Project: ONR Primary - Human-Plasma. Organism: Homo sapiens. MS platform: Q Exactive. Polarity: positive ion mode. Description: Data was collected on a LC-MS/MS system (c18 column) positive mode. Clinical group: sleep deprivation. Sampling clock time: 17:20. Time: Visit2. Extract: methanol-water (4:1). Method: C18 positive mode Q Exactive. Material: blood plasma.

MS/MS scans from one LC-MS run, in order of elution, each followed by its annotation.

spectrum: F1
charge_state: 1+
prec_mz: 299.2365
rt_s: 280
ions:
  95.085: 1368  # C7H11+
  111.997: 731
  122.849: 696
  142.112: 646
  147.117: 823  # C11H15+
  217.121: 718
  255.211: 942  # C19H27+ (loss of C2H4O)
  281.227: 3918  # C21H29+ (loss of H2O)
  284.951: 890
  299.236: 9999  # C21H31O+ (precursor)
Interpretation: Ion formula C21H31O+; adduct and structure open.
Structure candidates for C21H30O [M+H]+, most likely first: CC(=O)C1CCC2C3CC=C4C=CCCC4(C)C3CCC12C, p=11% | CC1=CC2=CCC3C4CCC(=O)C4(C)CCC3(C)C2(C)CC1, p=5% | CCC1CCC2C3=CC=C4CC5OC5CC4(C)C3CCC12C, p=4% | not listed, p=80%

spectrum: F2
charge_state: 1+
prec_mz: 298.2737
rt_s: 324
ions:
  57.070: 4438  # C4H9+
  67.055: 4143  # C5H7+
  69.070: 4345  # C5H9+
  71.086: 4870  # C5H11+
  81.070: 9999  # C6H9+
  83.086: 5732  # C6H11+
  95.085: 9623  # C7H11+
  97.101: 7006  # C7H13+
  109.101: 5185  # C8H13+
  111.117: 2793  # C8H15+
  123.117: 3579  # C9H15+
  133.101: 2486  # C10H13+
  155.143: 3142  # C10H19O+
  263.237: 3022  # C18H31O+ (loss of H2O + NH3)
Interpretation: Ion formula C18H36NO2+; adduct and structure open.

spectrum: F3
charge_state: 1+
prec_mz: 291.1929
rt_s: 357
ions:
  55.898: 385
  67.055: 542  # C5H7+
  79.054: 410  # C6H7+
  81.070: 458  # C6H9+
  93.070: 1763  # C7H9+
  121.101: 1017  # C9H13+
  135.116: 455  # C10H15+
  159.025: 513
  210.049: 460
  239.878: 507
  245.106: 609
  291.193: 9999  # C16H28NaO3+ (precursor)
Interpretation: Ion formula C16H28NaO3+; adduct and structure open. This ion alone may not settle the call.

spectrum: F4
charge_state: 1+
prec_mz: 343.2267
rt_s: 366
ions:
  67.054: 3977  # C5H7+
  79.054: 955  # C6H7+
  81.070: 6367  # C6H9+
  95.085: 9999  # C7H11+
  107.049: 942  # C7H7O+
  109.101: 6166  # C8H13+
  121.101: 1492  # C9H13+
  123.117: 1544  # C9H15+
  133.065: 1271  # C9H9O+
  147.080: 1155  # C10H11O+
  151.039: 6772  # C8H7O3+
  161.131: 1042
  325.216: 3982  # C22H29O2+ (loss of H2O)
  343.226: 2435  # C22H31O3+ (precursor)
Interpretation: Ion formula C22H31O3+; adduct and structure open.

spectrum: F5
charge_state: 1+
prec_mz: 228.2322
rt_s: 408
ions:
  57.070: 325  # C4H9+
  71.086: 159  # C5H11+
  74.060: 243  # C3H8NO+
  78.980: 130
  85.101: 140  # C6H13+
  88.076: 1208  # C4H10NO+
  102.091: 318  # C5H12NO+
  116.107: 210  # C6H14NO+
  189.796: 162
  228.232: 9999  # C14H30NO+ (precursor)
Interpretation: [M+H]+ of C14H29NO: Tetradecanamide, CCCCCCCCCCCCCC(N)=O, or an isomer much like it.
Structure candidates for C14H29NO [M+H]+, most likely first: Tetradecanamide, CCCCCCCCCCCCCC(N)=O, p=90% | not listed, p=10%

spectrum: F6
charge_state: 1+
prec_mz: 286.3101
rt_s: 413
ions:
  58.065: 5039  # C3H8N+
  62.061: 542  # C2H8NO+
  70.924: 450
  240.910: 1133
  286.309: 9999  # C18H40NO+ (precursor)
Interpretation: Ion formula C18H40NO+; adduct and structure open.

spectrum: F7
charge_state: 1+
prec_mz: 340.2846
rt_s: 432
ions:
  60.045: 3908  # C2H6NO+
  66.977: 626
  69.070: 917  # C5H9+
  81.070: 1068  # C6H9+
  83.085: 1498  # C6H11+
  86.048: 626
  95.086: 695  # C7H11+
  97.101: 1044  # C7H13+
  128.056: 722
  280.264: 1175  # C18H34NO+ (loss of C2H4O2)
  298.274: 3415  # C18H36NO2+ (loss of C2H2O)
  340.284: 9999  # C20H38NO3+ (precursor)
Interpretation: Ion formula C20H38NO3+; adduct and structure open.
